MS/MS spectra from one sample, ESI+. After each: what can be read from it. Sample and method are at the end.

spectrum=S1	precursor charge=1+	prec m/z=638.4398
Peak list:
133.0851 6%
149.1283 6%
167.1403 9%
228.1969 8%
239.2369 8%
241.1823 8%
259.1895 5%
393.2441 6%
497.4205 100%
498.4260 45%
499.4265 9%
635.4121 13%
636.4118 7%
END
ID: Composition C32H65NO9P+; not identified further. Class: Glycerophospholipids. Eluted at 486 s.
Assigned peaks: 497.4205 C30H57O5+; 239.2369 C16H31O+; 228.1969 C13H26NO2+

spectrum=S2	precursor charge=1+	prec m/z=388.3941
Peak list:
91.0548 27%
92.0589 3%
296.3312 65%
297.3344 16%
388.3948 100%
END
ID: [M]+ of C27H50N: N-Benzyldimethylstearyl ammonium, CCCCCCCCCCCCCCCCCC[N+](C)(C)Cc1ccccc1, or an isomer much like it. Eluted at 532 s.
Ranked candidates for C27H50N [M]+: N-Benzyldimethylstearyl ammonium, CCCCCCCCCCCCCCCCCC[N+](C)(C)Cc1ccccc1 0.96; something else 0.04
Assigned peaks: 388.3948 precursor; 296.3312 C20H42N+ loss of C7H8; 91.0548 C7H7+

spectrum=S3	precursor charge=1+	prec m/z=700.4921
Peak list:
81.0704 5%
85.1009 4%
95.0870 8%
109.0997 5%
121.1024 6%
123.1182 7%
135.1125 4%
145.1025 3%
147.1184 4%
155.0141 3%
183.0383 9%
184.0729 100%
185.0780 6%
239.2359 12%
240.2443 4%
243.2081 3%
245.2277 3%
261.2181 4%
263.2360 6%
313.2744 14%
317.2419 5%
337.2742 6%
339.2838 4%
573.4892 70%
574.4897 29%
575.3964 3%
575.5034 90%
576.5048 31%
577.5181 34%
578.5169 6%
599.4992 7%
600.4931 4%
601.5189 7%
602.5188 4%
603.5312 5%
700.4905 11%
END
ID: Lipid: PC 30:3 (C38H70NO8P, [M+H]+). Sum composition; the individual chains are not resolved. Eluted at 567 s.
Assigned peaks: 700.4905 precursor; 577.5181 C37H69O4+; 575.5034 C37H67O4+; 573.4892 C37H65O4+; 337.2742 C21H37O3+; 313.2744 C19H37O3+; 184.0729 C5H15NO4P+; 85.1009 C6H13+; 81.0704 C6H9+

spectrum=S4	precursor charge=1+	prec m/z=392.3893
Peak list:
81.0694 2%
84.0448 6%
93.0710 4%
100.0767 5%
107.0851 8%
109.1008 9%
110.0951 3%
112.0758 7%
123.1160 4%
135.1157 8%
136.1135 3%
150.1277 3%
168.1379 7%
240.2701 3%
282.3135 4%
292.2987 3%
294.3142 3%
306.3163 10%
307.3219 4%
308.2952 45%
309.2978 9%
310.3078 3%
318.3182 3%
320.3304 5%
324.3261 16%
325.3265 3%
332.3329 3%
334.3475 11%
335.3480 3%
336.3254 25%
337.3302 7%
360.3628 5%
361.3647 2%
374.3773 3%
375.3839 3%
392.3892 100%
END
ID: Level 4: C26H49NO | [M+H]+. Eluted at 606 s.
Assigned peaks: 392.3892 precursor; 374.3773 C26H48N+ loss of H2O; 360.3628 C25H46N+ loss of CH4O; 336.3254 C22H42NO+ loss of C4H8; 334.3475 C23H44N+ loss of C3H6O; 324.3261 C21H42NO+ loss of C5H8; 320.3304 C22H42N+ loss of C4H8O; 308.2952 C20H38NO+ loss of C6H12; 306.3163 C21H40N+ loss of C5H10O; 168.1379 C10H18NO+; 150.1277 C10H16N+; 123.1160 C9H15+; 112.0758 C6H10NO+; 109.1008 C8H13+; 107.0851 C8H11+; 100.0767 C5H10NO+; 84.0448 C4H6NO+; 81.0694 C6H9+

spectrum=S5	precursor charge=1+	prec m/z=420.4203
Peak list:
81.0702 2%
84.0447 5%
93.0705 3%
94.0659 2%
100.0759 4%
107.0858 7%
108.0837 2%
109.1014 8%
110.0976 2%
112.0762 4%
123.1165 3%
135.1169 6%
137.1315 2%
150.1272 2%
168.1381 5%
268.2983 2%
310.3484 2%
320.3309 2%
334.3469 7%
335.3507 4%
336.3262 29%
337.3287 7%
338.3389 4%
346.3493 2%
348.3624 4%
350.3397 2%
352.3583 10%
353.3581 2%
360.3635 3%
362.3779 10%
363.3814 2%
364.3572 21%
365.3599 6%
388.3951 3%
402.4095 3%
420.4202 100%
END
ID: C28H54NO+ fits the precursor and fragments; [M+H]+ of C28H53NO. Structure not assigned. Eluted at 641 s.
Assigned peaks: 420.4202 precursor; 402.4095 C28H52N+ loss of H2O; 388.3951 C27H50N+ loss of CH4O; 364.3572 C24H46NO+ loss of C4H8; 362.3779 C25H48N+ loss of C3H6O; 360.3635 C25H46N+ loss of C3H8O; 352.3583 C23H46NO+ loss of C5H8; 348.3624 C24H46N+ loss of C4H8O; 336.3262 C22H42NO+ loss of C6H12; 334.3469 C23H44N+ loss of C5H10O; 320.3309 C22H42N+; 168.1381 C10H18NO+; 150.1272 C10H16N+; 135.1169 C10H15+; 123.1165 C9H15+; 112.0762 C6H10NO+; 109.1014 C8H13+; 107.0858 C8H11+; 100.0759 C5H10NO+; 94.0659 C6H8N+; 93.0705 C7H9+; 84.0447 C4H6NO+; 81.0702 C6H9+

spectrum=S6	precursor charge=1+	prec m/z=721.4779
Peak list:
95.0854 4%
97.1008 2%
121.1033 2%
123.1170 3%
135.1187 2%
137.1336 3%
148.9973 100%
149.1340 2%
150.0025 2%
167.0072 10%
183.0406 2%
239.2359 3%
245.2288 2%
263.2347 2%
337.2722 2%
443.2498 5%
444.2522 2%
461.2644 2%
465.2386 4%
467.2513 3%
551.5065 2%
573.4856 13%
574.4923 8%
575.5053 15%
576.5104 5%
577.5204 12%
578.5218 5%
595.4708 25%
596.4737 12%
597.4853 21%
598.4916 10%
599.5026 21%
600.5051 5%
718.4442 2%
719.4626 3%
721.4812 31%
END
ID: [M+Na]+ of C39H71O8P: CCC=CCC=CCC=CCCCCCCCC(=O)OC(COC(=O)CCCCCCCCCCCCCCC)COP(=O)(O)OCC, or an isomer much like it. Class: Glycerophospholipids. Eluted at 784 s.
Ranked candidates for C39H71O8P [M+Na]+: CCC=CCC=CCC=CCCCCCCCC(=O)OC(COC(=O)CCCCCCCCCCCCCCC)COP(=O)(O)OCC 0.22; CCCC=CCC=CCCCCCCCC(=O)OC(COC(=O)CCCCCCCC=CCCCCCCCC)COP(=O)(O)OCC 0.04; CCC=CCC=CCC=CCCCCCCCCCC(=O)OC(COC(=O)CCCCCCCCCCCCC)COP(=O)(O)OCC 0.03; something else 0.71
Assigned peaks: 721.4812 precursor; 599.5026 C37H68NaO4+; 597.4853 C37H66NaO4+; 577.5204 C37H69O4+; 575.5053 C37H67O4+; 573.4856 C35H66NaO4+; 465.2386 C23H39NaO6P+; 167.0072 C2H9NaO5P+; 148.9973 C2H7NaO4P+

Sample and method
Source given for the study: food metagenome
Acquired on: maXis
Run details: method: C18 reverse phase, positive ESI, maXis Impact HD; material: food; extract: ethanol-water
Title: GFOP - Food - Plate1-26;28
